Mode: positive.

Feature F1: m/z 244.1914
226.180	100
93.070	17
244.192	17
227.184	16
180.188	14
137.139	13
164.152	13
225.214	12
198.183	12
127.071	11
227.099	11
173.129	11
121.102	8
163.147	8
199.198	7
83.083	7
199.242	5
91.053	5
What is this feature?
The ion is C13H26NO3+. Eluted at 3.0 min.
Candidates for C13H25NO3 [M+H]+, with the chance of each: N-Undecanoylglycine, CCCCCCCCCCC(=O)NCC(=O)O, p=13%; other, p=87%
Peak assignments: 93.070: C7H9+; 226.180: C13H24NO2+ (H2O lost); 244.192: C13H26NO3+ precursor

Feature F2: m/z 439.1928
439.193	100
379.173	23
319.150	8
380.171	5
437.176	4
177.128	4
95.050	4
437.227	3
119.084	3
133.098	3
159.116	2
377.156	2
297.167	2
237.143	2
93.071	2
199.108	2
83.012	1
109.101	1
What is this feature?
Ion C20H32NaO9+, likely [M+Na]+ of C20H32O9; structure open. Class: Carboxylic acids and derivatives. Eluted at 3.1 min.
Candidates for C20H32O9 [M+Na]+, with the chance of each: CCCCC(OC(C)=O)C(OC(C)=O)C(OC(C)=O)C(CCCC=O)OC(C)=O, p=8%; CC(=O)OC(C)CC(CC(CC1CC(OC(C)=O)CCO1)OC(C)=O)OC(C)=O, p=7%; other, p=85%
Peak assignments: 83.012: C4H3O2+; 95.050: C6H7O+; 109.101: C8H13+; 159.116: C12H15+; 177.128: C12H17O+; 199.108: C12H16NaO+; 297.167: C14H26NaO5+; 319.150: C16H24NaO5+; 377.156: C18H26NaO7+ (C2H6O2 lost); 379.173: C18H28NaO7+ (C2H4O2 lost); 439.193: C20H32NaO9+ precursor

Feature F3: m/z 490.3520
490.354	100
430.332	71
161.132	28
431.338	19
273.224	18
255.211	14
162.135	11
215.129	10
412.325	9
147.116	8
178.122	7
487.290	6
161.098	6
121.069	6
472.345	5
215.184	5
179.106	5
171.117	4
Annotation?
Ion C29H48NO5+, likely [M+H]+ of C29H47NO5; structure open. Class: Steroids and steroid derivatives. Eluted at 3.3 min.
Candidates for C29H47NO5 [M+H]+, with the chance of each: CC(=O)OC1CC(CO)CNC12OC1CC3C4CCC5CC(O)CCC5(C)C4CCC3(C)C1C2C (in silico), p=15%; CC(=O)OC1CCC2(C)C(CCC3C2CCC2(C)C3CC3OC4(NCC(CO)CC4O)C(C)C32)C1 (in silico), p=3%; other, p=82%
Peak assignments: 161.132: C12H17+; 171.117: C13H15+; 178.122: C11H16NO+; 179.106: C11H15O2+; 215.129: C11H19O4+; 255.211: C19H27+; 430.332: C27H44NO3+ (C2H4O2 lost); 490.354: C29H48NO5+ precursor

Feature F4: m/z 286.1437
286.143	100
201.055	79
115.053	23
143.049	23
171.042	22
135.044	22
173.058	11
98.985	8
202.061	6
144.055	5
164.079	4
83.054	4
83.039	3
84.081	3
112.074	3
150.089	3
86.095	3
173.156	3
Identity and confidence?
The ion is C17H20NO3+. Class: Benzodioxoles. Eluted at 3.7 min.
Peak assignments: 84.081: C5H10N+; 135.044: C8H7O2+; 143.049: C10H7O+; 173.058: C11H9O2+; 201.055: C12H9O3+ (C5H11N lost); 286.143: C17H20NO3+ precursor

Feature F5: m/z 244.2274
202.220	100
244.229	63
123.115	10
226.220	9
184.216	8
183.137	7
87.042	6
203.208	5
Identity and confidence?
No confident match or formula. Eluted at 3.8 min.

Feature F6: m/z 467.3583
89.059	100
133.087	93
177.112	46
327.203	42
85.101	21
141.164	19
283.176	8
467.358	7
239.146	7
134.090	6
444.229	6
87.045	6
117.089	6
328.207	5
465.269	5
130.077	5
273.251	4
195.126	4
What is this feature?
Ion C24H51O8+, likely [M+H]+ of C24H50O8; structure open. Class: Organooxygen compounds. Eluted at 4.1 min.
Candidates for C24H50O8 [M+H]+, with the chance of each: CCCCCCCCCCOCCOCCOCCOCCOCCOCCOCCO, p=46%; other, p=54%
Peak assignments: 85.101: C6H13+; 87.045: C4H7O2+; 89.059: C4H9O2+; 133.087: C6H13O3+; 141.164: C10H21+; 177.112: C8H17O4+; 283.176: C12H27O7+; 327.203: C14H31O8+; 467.358: C24H51O8+ precursor

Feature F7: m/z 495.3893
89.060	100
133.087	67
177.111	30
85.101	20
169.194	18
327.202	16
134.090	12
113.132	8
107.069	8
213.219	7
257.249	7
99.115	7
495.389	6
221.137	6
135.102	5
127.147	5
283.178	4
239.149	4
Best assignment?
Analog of Laureth-5 (CCCCCCCCCCCCOCCOCCOCCOCCOCCO); mass difference +88.0524, +C4H8O2. (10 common, 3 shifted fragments) Formula C26H54O8, [M+H]+. The formula is firmer than the structure. Eluted at 4.9 min.
Peak assignments: 85.101: C6H13+; 89.060: C4H9O2+; 113.132: C8H17+; 127.147: C9H19+; 133.087: C6H13O3+; 169.194: C12H25+; 177.111: C8H17O4+; 239.149: C10H23O6+; 257.249: C16H33O2+; 327.202: C14H31O8+; 495.389: C26H55O8+ precursor

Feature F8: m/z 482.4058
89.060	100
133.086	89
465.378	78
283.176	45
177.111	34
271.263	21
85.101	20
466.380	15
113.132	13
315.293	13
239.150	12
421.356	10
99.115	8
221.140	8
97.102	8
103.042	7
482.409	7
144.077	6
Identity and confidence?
Ion C25H56NO7+, likely [M+NH4]+ of C25H52O7; structure open. Class: Organooxygen compounds. Eluted at 5.3 min.
Candidates for C25H52O7 [M+NH4]+, with the chance of each: CCCCCCCCCCCCCOCCOCCOCCOCCOCCOCCO, p=30%; CC(C)CCCCCCCCCCOCCOCCOCCOCCOCCOCCO, p=9%; other, p=61%
Peak assignments: 85.101: C6H13+; 97.102: C7H13+; 113.132: C8H17+; 239.150: C10H23O6+; 283.176: C12H27O7+; 465.378: C25H53O7+ (NH3 lost); 482.409: C25H56NO7+ precursor

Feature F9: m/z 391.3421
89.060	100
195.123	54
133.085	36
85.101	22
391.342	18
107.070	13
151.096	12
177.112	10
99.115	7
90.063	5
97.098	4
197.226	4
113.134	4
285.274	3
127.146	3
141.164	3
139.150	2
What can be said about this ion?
Ion C22H47O5+, likely [M+H]+ of C22H46O5; structure open. Class: Organooxygen compounds. Eluted at 5.8 min.
Candidates for C22H46O5 [M+H]+, with the chance of each: 2-[2-[2-(2-tetradecoxyethoxy)ethoxy]ethoxy]ethanol, CCCCCCCCCCCCCCOCCOCCOCCOCCO, p=48%; other, p=52%
Peak assignments: 85.101: C6H13+; 107.070: C4H11O3+; 151.096: C6H15O4+; 195.123: C8H19O5+

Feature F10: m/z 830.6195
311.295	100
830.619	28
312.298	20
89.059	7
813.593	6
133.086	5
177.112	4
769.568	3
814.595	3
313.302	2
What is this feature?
Ion C42H88NO14+, likely [M+NH4]+ of C42H84O14; structure open. Class: Fatty Acyls. Eluted at 6.3 min.
Candidates for C42H84O14 [M+NH4]+, with the chance of each: CCCCCCCCCCCCCCCCCC(=O)OCCOCCOCCOCCOCCOCCOCCOCCOCCOCCOCCOCCO, p=63%; other, p=37%
Peak assignments: 89.059: C4H9O2+; 133.086: C6H13O3+; 311.295: C20H39O2+; 813.593: C42H85O14+ (NH3 lost); 830.619: C42H88NO14+ precursor

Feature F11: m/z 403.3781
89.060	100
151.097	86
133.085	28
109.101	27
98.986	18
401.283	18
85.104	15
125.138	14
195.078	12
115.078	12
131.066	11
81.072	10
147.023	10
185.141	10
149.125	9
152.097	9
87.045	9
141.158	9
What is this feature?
Ion C24H51O4+, likely [M+H]+ of C24H50O4; structure open. Class: Organooxygen compounds. Eluted at 7.4 min.
Candidates for C24H50O4 [M+H]+, with the chance of each: 2-[2-(2-octadecoxyethoxy)ethoxy]ethanol, CCCCCCCCCCCCCCCCCCOCCOCCOCCO, p=43%; 1-[2-[2-(2-nonoxyethoxy)ethoxy]ethoxy]nonane, CCCCCCCCCOCCOCCOCCOCCCCCCCCC, p=3%; other, p=54%
Peak assignments: 109.101: C8H13+; 151.097: C6H15O4+

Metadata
Organism or sample type: Homo sapiens
Mass spectrometer: maXis
Preparation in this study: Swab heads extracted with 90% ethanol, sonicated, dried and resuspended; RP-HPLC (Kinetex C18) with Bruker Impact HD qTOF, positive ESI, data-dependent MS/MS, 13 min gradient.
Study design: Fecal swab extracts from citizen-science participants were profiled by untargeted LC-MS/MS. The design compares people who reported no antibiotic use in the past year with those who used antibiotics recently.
Extract: 90% ethanol
Material: feces (swab extract)
Method: RP C18 LC-MS/MS positive, maXis qTOF
Data set: AMG 500 antibiotics 09222016
